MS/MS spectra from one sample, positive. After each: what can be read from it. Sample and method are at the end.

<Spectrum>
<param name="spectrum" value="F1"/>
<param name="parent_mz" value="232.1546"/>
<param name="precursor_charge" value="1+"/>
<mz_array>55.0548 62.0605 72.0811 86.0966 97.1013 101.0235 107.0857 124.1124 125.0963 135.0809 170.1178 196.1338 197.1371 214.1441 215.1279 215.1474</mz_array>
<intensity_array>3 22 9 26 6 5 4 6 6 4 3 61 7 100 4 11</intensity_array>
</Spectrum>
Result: Ion formula C11H22NO4+; adduct and structure open. (p = 1.00). Retention 151 s.
Fragment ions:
- 214.1441 C11H20NO3+ (loss of H2O)
- 196.1338 C11H18NO2+ (loss of 2 H2O)
- 125.0963 C8H13O+
- 124.1124 C8H14N+
- 107.0857 C8H11+
- 101.0235 C4H5O3+
- 97.1013 C7H13+
- 86.0966 C5H12N+
- 72.0811 C4H10N+
- 62.0605 C2H8NO+

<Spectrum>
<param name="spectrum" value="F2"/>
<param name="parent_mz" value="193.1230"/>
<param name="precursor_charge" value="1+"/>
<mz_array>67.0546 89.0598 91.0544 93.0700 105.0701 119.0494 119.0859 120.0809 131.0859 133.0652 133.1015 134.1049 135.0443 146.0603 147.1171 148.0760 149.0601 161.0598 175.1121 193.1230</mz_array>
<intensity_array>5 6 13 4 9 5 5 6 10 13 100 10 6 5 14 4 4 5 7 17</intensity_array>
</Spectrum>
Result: Ion formula C12H17O2+; adduct and structure open. (p = 1.00). Retention 151 s.
Fragment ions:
- 193.1230 precursor
- 175.1121 C12H15O+ (loss of H2O)
- 149.0601 C9H9O2+ (loss of C3H8)
- 147.1171 C11H15+ (loss of CH2O2)
- 135.0443 C8H7O2+ (loss of C4H10)
- 133.1015 C10H13+ (loss of C2H4O2)
- 133.0652 C9H9O+ (loss of C3H8O)
- 131.0859 C10H11+ (loss of C2H6O2)
- 119.0859 C9H11+ (loss of C3H6O2)
- 119.0494 C8H7O+ (loss of C4H10O)
- 105.0701 C8H9+ (loss of C4H8O2)
- 91.0544 C7H7+
- 67.0546 C5H7+
Candidates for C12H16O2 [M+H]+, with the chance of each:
- CC(=O)OC1CC2CC1C1CC=CC21, p=21%
- C=C(C)C1C=CC2(C)OC(=O)CC2C1, p=6%
- other, p=73%

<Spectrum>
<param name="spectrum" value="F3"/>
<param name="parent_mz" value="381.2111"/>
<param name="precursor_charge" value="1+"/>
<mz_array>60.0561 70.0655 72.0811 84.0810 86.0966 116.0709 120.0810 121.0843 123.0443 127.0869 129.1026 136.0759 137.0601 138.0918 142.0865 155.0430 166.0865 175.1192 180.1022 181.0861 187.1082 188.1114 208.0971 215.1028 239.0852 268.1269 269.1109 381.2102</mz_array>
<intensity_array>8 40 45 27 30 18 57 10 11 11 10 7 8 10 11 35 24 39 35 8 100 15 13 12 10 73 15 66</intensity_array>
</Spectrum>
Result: Ion C16H30N4NaO5+, likely [M+Na]+ of C16H30N4O5; structure open. (p = 0.93). Retention 151 s.
Fragment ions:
- 381.2102 precursor
- 269.1109 C10H18N2NaO5+
- 268.1269 C10H19N3NaO4+
- 215.1028 C9H15N2O4+
- 208.0971 C11H14NO3+
- 187.1082 C8H15N2O3+
- 181.0861 C10H13O3+
- 180.1022 C10H14NO2+
- 175.1192 C6H15N4O2+
- 166.0865 C9H12NO2+
- 155.0430 C4H8N2NaO3+
- 142.0865 C7H12NO2+
- 138.0918 C8H12NO+
- 137.0601 C8H9O2+
- 136.0759 C8H10NO+
- 129.1026 C6H13N2O+
- 127.0869 C6H11N2O+
- 123.0443 C7H7O2+
- 120.0810 C8H10N+
- 116.0709 C5H10NO2+
- 86.0966 C5H12N+
- 84.0810 C5H10N+
- 72.0811 C4H10N+
- 70.0655 C4H8N+

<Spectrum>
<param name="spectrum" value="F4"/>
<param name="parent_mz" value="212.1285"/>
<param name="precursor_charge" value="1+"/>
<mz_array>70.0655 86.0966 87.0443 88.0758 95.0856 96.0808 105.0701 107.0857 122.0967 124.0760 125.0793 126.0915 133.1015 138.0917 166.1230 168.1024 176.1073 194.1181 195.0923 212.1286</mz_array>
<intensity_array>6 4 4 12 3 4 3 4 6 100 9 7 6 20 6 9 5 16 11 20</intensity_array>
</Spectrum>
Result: Ion formula C11H18NO3+; adduct and structure open. (p = 1.00). Retention 152 s.
Fragment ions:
- 212.1286 precursor
- 194.1181 C11H16NO2+ (loss of H2O)
- 176.1073 C11H14NO+ (loss of 2 H2O)
- 168.1024 C9H14NO2+ (loss of C2H4O)
- 166.1230 C10H16NO+ (loss of CH2O2)
- 138.0917 C8H12NO+ (loss of C3H6O2)
- 133.1015 C10H13+ (loss of CH5NO3)
- 126.0915 C7H12NO+ (loss of C4H6O2)
- 124.0760 C7H10NO+ (loss of C4H8O2)
- 122.0967 C8H12N+ (loss of C3H6O3)
- 88.0758 C4H10NO+
- 86.0966 C5H12N+
- 70.0655 C4H8N+

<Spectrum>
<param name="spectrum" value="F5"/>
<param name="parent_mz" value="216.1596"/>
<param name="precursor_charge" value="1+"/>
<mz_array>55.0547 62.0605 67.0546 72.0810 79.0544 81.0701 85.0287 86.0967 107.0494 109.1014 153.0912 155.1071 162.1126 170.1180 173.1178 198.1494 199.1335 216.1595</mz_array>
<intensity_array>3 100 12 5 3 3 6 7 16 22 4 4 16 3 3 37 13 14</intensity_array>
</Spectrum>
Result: Ion C11H22NO3+, likely [M+H]+ of C11H21NO3; structure open. (p = 0.95). Retention 152 s.
Fragment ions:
- 216.1595 precursor
- 199.1335 C11H19O3+ (loss of NH3)
- 198.1494 C11H20NO2+ (loss of H2O)
- 162.1126 C7H16NO3+ (loss of C4H6)
- 155.1071 C9H15O2+ (loss of C2H7NO)
- 153.0912 C9H13O2+ (loss of C2H9NO)
- 109.1014 C8H13+
- 107.0494 C7H7O+
- 86.0967 C5H12N+
- 85.0287 C4H5O2+
- 72.0810 C4H10N+
- 67.0546 C5H7+
- 62.0605 C2H8NO+
Candidates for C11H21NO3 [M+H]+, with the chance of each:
- O=CCCCCCCCC(=O)NCCO (in silico), p=11%
- CC(=O)CCCCCCC(=O)NCCO (in silico), p=7%
- other, p=82%

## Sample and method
Organism: Homo sapiens
Mass spectrometer: Q Exactive
Preparation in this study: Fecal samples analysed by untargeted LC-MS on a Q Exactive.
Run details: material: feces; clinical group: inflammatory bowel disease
Title: IBD Stool Samples Metabolomics
